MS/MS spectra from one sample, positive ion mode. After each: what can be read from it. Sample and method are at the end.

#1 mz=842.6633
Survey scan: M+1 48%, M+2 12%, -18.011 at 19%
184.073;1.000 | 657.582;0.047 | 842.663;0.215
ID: Lipid PC 40:2 (C48H92NO8P, [M+H]+); chains and positions are not fixed. Estimated probability 0.97. Retention 8.7 min. Energy setting: 23.
Peak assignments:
184.073 = C5H15NO4P+
657.582 = C43H77O4+
842.663 = C48H93NO8P+ precursor

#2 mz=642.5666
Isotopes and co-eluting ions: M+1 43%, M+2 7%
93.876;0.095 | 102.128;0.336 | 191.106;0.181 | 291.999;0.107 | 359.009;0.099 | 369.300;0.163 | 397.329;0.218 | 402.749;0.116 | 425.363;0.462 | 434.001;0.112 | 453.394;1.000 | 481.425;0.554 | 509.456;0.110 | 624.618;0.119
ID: Ion formula C38H76NO6+; adduct and structure open. Likely class: Glycerolipids. Estimated probability 0.99. Retention 8.6 min. Energy setting: 23.
Peak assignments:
191.106 = C12H15O2+
369.300 = C22H41O4+
425.363 = C26H49O4+
453.394 = C28H53O4+
481.425 = C30H57O4+
509.456 = C32H61O4+

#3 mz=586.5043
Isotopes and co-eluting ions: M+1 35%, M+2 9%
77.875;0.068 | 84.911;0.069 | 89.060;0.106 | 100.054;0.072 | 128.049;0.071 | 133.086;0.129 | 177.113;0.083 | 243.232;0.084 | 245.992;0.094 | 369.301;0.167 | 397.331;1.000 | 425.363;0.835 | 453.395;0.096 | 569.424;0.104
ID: Tentative composition C34H68NO6+. Retention 8.6 min. Energy setting: 23.
Peak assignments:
243.232 = C15H31O2+
397.331 = C24H45O4+
425.363 = C26H49O4+
453.395 = C28H53O4+

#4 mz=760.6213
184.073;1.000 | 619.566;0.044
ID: Lipid PC O-35:1 (C43H86NO7P, [M+H]+); chains and positions are not fixed. Estimated probability 0.90. Retention 8.2 min. Energy setting: 23.
Peak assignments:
184.073 = C5H15NO4P+
619.566 = C40H75O4+

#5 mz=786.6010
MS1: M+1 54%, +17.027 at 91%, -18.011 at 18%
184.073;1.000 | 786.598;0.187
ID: Ion formula C44H85NO8P+; adduct and structure open. Likely class: Glycerophospholipids. Estimated probability 0.96. Retention 8.5 min. Energy setting: 23.
Peak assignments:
184.073 = C5H15NO4P+
786.598 = C44H85NO8P+ precursor

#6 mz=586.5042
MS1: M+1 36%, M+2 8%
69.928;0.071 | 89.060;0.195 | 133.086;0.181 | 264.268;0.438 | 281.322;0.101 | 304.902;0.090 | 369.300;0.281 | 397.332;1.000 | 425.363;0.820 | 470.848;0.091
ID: Ion formula C34H68NO6+; adduct and structure open. Likely class: Glycerolipids. Estimated probability 1.00. Retention 8.2 min. Energy setting: 23.
Peak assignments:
264.268 = C18H34N+
369.300 = C22H41O4+
397.332 = C24H45O4+
425.363 = C26H49O4+

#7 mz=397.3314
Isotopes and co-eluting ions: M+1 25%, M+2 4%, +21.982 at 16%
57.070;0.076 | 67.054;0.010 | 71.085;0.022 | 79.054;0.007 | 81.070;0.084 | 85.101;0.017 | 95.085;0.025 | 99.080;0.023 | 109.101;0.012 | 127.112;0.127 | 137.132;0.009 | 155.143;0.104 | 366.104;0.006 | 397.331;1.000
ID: Ion formula C24H45O4+; adduct and structure open. Likely class: Fatty Acyls. Estimated probability 0.99. Retention 8.7 min. Energy setting: 23.
Peak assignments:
57.070 = C4H9+
67.054 = C5H7+
71.085 = C5H11+
79.054 = C6H7+
81.070 = C6H9+
85.101 = C6H13+
95.085 = C7H11+
99.080 = C6H11O+
109.101 = C8H13+
127.112 = C8H15O+
137.132 = C10H17+
155.143 = C10H19O+
397.331 = C24H45O4+ precursor

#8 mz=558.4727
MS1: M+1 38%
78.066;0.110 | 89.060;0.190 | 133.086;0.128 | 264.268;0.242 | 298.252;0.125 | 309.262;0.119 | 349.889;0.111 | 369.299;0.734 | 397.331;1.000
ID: Ion formula C32H64NO6+; adduct and structure open. Likely class: Glycerolipids. Estimated probability 1.00. Retention 8.4 min. Energy setting: 23.
Peak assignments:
264.268 = C18H34N+
298.252 = C21H32N+
369.299 = C22H41O4+
397.331 = C24H45O4+

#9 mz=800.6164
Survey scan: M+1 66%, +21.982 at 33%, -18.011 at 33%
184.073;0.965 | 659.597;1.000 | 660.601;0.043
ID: Ion formula C45H87NO8P+; adduct and structure open. Likely class: Glycerophospholipids. Estimated probability 0.98. Retention 8.5 min. Energy setting: 23.
Peak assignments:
184.073 = C5H15NO4P+
659.597 = C43H79O4+

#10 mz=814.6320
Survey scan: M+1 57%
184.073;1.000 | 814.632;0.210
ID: Likely formula C46H88NO8P ([M+H]+, ion C46H89NO8P+). Likely class: Glycerophospholipids. Estimated probability 0.93. Retention 8.2 min. Energy setting: 23.
Peak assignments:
184.073 = C5H15NO4P+
814.632 = C46H89NO8P+ precursor

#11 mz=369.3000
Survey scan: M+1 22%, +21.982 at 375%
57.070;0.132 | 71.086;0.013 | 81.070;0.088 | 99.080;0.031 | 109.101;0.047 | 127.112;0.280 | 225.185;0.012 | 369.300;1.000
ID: Ion formula C22H41O4+; adduct and structure open. Likely class: Fatty Acyls. May be an in-source fragment. Estimated probability 1.00. Retention 8.1 min. Energy setting: 23.
Peak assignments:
57.070 = C4H9+
71.086 = C5H11+
81.070 = C6H9+
99.080 = C6H11O+
109.101 = C8H13+
127.112 = C8H15O+
225.185 = C14H25O2+
369.300 = C22H41O4+ precursor

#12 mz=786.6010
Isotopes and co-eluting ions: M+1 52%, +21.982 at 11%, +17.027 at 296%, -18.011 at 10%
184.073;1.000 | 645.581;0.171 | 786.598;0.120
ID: Ion formula C44H85NO8P+; adduct and structure open. Likely class: Glycerophospholipids. Estimated probability 0.99. Retention 8.3 min. Energy setting: 23.
Peak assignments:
184.073 = C5H15NO4P+
645.581 = C42H77O4+
786.598 = C44H85NO8P+ precursor

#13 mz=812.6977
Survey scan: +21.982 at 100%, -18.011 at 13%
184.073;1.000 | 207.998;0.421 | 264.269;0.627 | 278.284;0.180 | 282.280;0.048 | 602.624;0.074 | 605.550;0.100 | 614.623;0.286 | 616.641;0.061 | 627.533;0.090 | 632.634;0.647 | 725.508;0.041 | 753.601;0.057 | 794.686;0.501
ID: hexosylceramide; HexCer 18:1;O2/24:0; C48H93NO8; [M+H]+. Retention 8.6 min. Energy setting: 23.
Peak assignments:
264.269 = C18H34N+
278.284 = C19H36N+
282.280 = C18H36NO+
602.624 = C41H80NO+
605.550 = C39H73O4+
614.623 = C42H80NO+
616.641 = C42H82NO+
632.634 = C42H82NO2+
794.686 = C48H92NO7+ (H2O lost)

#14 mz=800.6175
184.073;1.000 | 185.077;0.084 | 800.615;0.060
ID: Likely formula C45H86NO8P ([M+H]+, ion C45H87NO8P+). Likely class: Glycerophospholipids. Estimated probability 0.96. Retention 8.2 min. Energy setting: 23.
Peak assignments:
184.073 = C5H15NO4P+
800.615 = C45H87NO8P+ precursor

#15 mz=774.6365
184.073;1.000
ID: Likely formula C44H88NO7P ([M+H]+, ion C44H89NO7P+). Likely class: Glycerophospholipids. Estimated probability 0.98. Retention 8.5 min. Energy setting: 23.
Peak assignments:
184.073 = C5H15NO4P+

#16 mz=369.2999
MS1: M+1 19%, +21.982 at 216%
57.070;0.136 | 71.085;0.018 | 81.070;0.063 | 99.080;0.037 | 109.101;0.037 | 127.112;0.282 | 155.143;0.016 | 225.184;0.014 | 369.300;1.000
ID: Ion formula C22H41O4+; adduct and structure open. Likely class: Fatty Acyls. May be an in-source fragment. Estimated probability 1.00. Retention 8.4 min. Energy setting: 23.
Peak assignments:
57.070 = C4H9+
71.085 = C5H11+
81.070 = C6H9+
99.080 = C6H11O+
109.101 = C8H13+
127.112 = C8H15O+
155.143 = C10H19O+
225.184 = C14H25O2+
369.300 = C22H41O4+ precursor

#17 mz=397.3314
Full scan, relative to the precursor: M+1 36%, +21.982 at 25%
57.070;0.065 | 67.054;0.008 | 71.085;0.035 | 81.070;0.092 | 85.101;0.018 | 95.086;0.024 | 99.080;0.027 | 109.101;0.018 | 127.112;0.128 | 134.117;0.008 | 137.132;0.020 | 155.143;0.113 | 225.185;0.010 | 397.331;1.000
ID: Ion formula C24H45O4+; adduct and structure open. Likely class: Fatty Acyls. May be an in-source fragment. Estimated probability 0.99. Retention 8.2 min. Energy setting: 23.
Peak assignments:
57.070 = C4H9+
67.054 = C5H7+
71.085 = C5H11+
81.070 = C6H9+
85.101 = C6H13+
95.086 = C7H11+
99.080 = C6H11O+
109.101 = C8H13+
127.112 = C8H15O+
137.132 = C10H17+
155.143 = C10H19O+
225.185 = C14H25O2+
397.331 = C24H45O4+ precursor

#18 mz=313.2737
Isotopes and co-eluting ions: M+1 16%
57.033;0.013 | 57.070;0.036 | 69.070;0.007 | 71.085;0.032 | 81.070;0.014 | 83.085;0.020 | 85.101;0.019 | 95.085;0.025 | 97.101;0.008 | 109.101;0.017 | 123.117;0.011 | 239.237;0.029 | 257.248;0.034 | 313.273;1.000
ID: Ion formula C19H37O3+; adduct and structure open. Likely class: Glycerolipids. Estimated probability 1.00. Retention 8.5 min. Energy setting: 23.
Peak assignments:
57.033 = C3H5O+
57.070 = C4H9+
69.070 = C5H9+
71.085 = C5H11+
81.070 = C6H9+
83.085 = C6H11+
85.101 = C6H13+
95.085 = C7H11+
97.101 = C7H13+
109.101 = C8H13+
123.117 = C9H15+
239.237 = C16H31O+ (C3H6O2 lost)
257.248 = C16H33O2+ (C3H4O lost)
313.273 = C19H37O3+ precursor

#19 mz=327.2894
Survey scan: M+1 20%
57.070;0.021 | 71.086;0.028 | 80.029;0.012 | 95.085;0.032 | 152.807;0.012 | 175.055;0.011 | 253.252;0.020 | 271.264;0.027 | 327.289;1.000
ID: Ion formula C20H39O3+; adduct and structure open. Likely class: Glycerolipids. Estimated probability 0.99. Retention 8.6 min. Energy setting: 23.
Peak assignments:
57.070 = C4H9+
71.086 = C5H11+
95.085 = C7H11+
253.252 = C17H33O+ (C3H6O2 lost)
271.264 = C17H35O2+ (C3H4O lost)
327.289 = C20H39O3+ precursor

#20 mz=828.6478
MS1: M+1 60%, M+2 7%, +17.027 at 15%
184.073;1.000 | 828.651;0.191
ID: Ion formula C47H91NO8P+; adduct and structure open. Likely class: Glycerophospholipids. Estimated probability 0.99. Retention 8.5 min. Energy setting: 23.
Peak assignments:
184.073 = C5H15NO4P+
828.651 = C47H91NO8P+ precursor

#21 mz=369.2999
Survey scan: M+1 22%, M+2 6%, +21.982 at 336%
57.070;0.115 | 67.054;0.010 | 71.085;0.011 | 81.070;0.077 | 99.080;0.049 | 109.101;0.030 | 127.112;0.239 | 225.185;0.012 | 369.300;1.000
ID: Ion formula C22H41O4+; adduct and structure open. Likely class: Fatty Acyls. May be an in-source fragment. Estimated probability 1.00. Retention 8.6 min. Energy setting: 23.
Peak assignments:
57.070 = C4H9+
67.054 = C5H7+
71.085 = C5H11+
81.070 = C6H9+
99.080 = C6H11O+
109.101 = C8H13+
127.112 = C8H15O+
225.185 = C14H25O2+
369.300 = C22H41O4+ precursor

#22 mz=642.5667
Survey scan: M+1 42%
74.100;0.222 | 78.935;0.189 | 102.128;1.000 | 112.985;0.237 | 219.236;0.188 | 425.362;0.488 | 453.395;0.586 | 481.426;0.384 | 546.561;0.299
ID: Ion formula C38H76NO6+; adduct and structure open. Likely class: Glycerolipids. Estimated probability 1.00. Retention 8.3 min. Energy setting: 23.
Peak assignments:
425.362 = C26H49O4+
481.426 = C30H57O4+
546.561 = C37H72NO+ (CH4O5 lost)

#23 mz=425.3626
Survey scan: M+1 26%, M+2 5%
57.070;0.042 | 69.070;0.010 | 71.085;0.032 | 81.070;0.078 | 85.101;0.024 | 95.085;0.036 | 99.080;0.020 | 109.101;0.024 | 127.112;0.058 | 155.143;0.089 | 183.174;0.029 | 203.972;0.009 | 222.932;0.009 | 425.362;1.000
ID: Ion formula C26H49O4+; adduct and structure open. May be an in-source fragment. Estimated probability 1.00. Retention 8.6 min. Energy setting: 23.
Peak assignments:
57.070 = C4H9+
69.070 = C5H9+
71.085 = C5H11+
81.070 = C6H9+
85.101 = C6H13+
95.085 = C7H11+
99.080 = C6H11O+
109.101 = C8H13+
127.112 = C8H15O+
155.143 = C10H19O+
183.174 = C12H23O+
425.362 = C26H49O4+ precursor

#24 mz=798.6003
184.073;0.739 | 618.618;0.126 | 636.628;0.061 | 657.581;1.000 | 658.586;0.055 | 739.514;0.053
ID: Ion formula C45H85NO8P+; adduct and structure open. Likely class: Glycerophospholipids. Estimated probability 0.99. Retention 8.2 min. Energy setting: 23.
Peak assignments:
184.073 = C5H15NO4P+
618.618 = C41H80NO2+
636.628 = C41H82NO3+
657.581 = C43H77O4+

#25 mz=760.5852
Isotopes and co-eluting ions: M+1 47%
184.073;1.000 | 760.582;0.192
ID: Likely formula C42H82NO8P ([M+H]+, ion C42H83NO8P+). Likely class: Glycerophospholipids. Estimated probability 0.90. Retention 8.3 min. Energy setting: 23.
Peak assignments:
184.073 = C5H15NO4P+
760.582 = C42H83NO8P+ precursor

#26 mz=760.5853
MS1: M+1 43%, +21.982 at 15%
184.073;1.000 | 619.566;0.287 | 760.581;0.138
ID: Ion formula C42H83NO8P+; adduct and structure open. Likely class: Glycerophospholipids. Estimated probability 0.99. Retention 8.2 min. Energy setting: 23.
Peak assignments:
184.073 = C5H15NO4P+
619.566 = C40H75O4+
760.581 = C42H83NO8P+ precursor

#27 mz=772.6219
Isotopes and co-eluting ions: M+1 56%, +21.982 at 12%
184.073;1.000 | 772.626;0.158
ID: ether phosphatidylcholine; PC O-36:2; C44H86NO7P; [M+H]+. Retention 8.3 min. Energy setting: 23.
Peak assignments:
184.073 = C5H15NO4P+
772.626 = C44H87NO7P+ precursor

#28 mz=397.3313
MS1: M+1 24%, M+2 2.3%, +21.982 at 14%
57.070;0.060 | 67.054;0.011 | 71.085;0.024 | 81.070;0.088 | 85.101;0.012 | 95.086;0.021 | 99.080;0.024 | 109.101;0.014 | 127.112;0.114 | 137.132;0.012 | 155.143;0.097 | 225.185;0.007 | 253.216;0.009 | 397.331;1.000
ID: Ion formula C24H45O4+; adduct and structure open. Likely class: Fatty Acyls. May be an in-source fragment. Estimated probability 0.99. Retention 8.5 min. Energy setting: 23.
Peak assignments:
57.070 = C4H9+
67.054 = C5H7+
71.085 = C5H11+
81.070 = C6H9+
85.101 = C6H13+
95.086 = C7H11+
99.080 = C6H11O+
109.101 = C8H13+
127.112 = C8H15O+
137.132 = C10H17+
155.143 = C10H19O+
225.185 = C14H25O2+
253.216 = C16H29O2+
397.331 = C24H45O4+ precursor

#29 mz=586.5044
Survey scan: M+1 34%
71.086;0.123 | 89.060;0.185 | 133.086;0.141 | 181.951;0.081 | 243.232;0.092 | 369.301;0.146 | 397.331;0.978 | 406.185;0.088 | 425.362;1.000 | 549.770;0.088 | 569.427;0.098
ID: Tentative composition C34H68NO6+. Retention 8.4 min. Energy setting: 23.
Peak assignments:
71.086 = C5H11+
243.232 = C15H31O2+
369.301 = C22H41O4+
397.331 = C24H45O4+
425.362 = C26H49O4+

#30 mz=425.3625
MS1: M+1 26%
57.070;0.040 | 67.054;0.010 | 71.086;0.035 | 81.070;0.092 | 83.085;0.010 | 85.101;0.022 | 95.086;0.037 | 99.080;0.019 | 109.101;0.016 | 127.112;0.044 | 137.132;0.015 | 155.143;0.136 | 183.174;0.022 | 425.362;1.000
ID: Ion formula C26H49O4+; adduct and structure open. May be an in-source fragment. Estimated probability 1.00. Retention 8.4 min. Energy setting: 23.
Peak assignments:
57.070 = C4H9+
67.054 = C5H7+
71.086 = C5H11+
81.070 = C6H9+
83.085 = C6H11+
85.101 = C6H13+
95.086 = C7H11+
99.080 = C6H11O+
109.101 = C8H13+
127.112 = C8H15O+
137.132 = C10H17+
155.143 = C10H19O+
183.174 = C12H23O+
425.362 = C26H49O4+ precursor

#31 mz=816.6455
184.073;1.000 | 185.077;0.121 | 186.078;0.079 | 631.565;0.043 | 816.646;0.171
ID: Likely formula C46H90NO8P ([M+H]+, ion C46H91NO8P+). Likely class: Glycerophospholipids. Estimated probability 1.00. Retention 8.4 min. Energy setting: 23.
Peak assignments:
184.073 = C5H15NO4P+
631.565 = C41H75O4+
816.646 = C46H91NO8P+ precursor

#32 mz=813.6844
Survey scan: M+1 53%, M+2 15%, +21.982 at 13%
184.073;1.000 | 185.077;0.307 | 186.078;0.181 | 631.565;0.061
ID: Level 3: SM 42:2;O2 | C47H93N2O6P | [M+H]+. Retention 8.3 min. Energy setting: 23.
Peak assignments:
184.073 = C5H15NO4P+

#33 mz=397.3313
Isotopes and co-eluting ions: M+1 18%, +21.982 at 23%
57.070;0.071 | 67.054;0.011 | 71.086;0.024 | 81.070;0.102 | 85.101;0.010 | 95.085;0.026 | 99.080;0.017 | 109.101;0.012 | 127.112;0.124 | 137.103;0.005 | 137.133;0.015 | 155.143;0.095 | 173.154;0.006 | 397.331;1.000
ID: Ion formula C24H45O4+; adduct and structure open. Likely class: Fatty Acyls. May be an in-source fragment. Estimated probability 0.99. Retention 8.3 min. Energy setting: 23.
Peak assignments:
57.070 = C4H9+
67.054 = C5H7+
71.086 = C5H11+
81.070 = C6H9+
85.101 = C6H13+
95.085 = C7H11+
99.080 = C6H11O+
109.101 = C8H13+
127.112 = C8H15O+
137.133 = C10H17+
155.143 = C10H19O+
173.154 = C10H21O2+
397.331 = C24H45O4+ precursor

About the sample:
Organism: Homo sapiens
MS platform: Thermo Orbitrap Exploris 240
Preparation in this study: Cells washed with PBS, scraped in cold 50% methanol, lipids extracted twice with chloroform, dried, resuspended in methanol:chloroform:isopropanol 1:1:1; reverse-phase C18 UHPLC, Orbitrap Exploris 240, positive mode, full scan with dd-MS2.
This injection: treatment: HCMV infection (TB40/E-GFP); material: cultured fibroblast cells; time: 24 hours post infection; strain: HFF-hTERT fibroblasts
Data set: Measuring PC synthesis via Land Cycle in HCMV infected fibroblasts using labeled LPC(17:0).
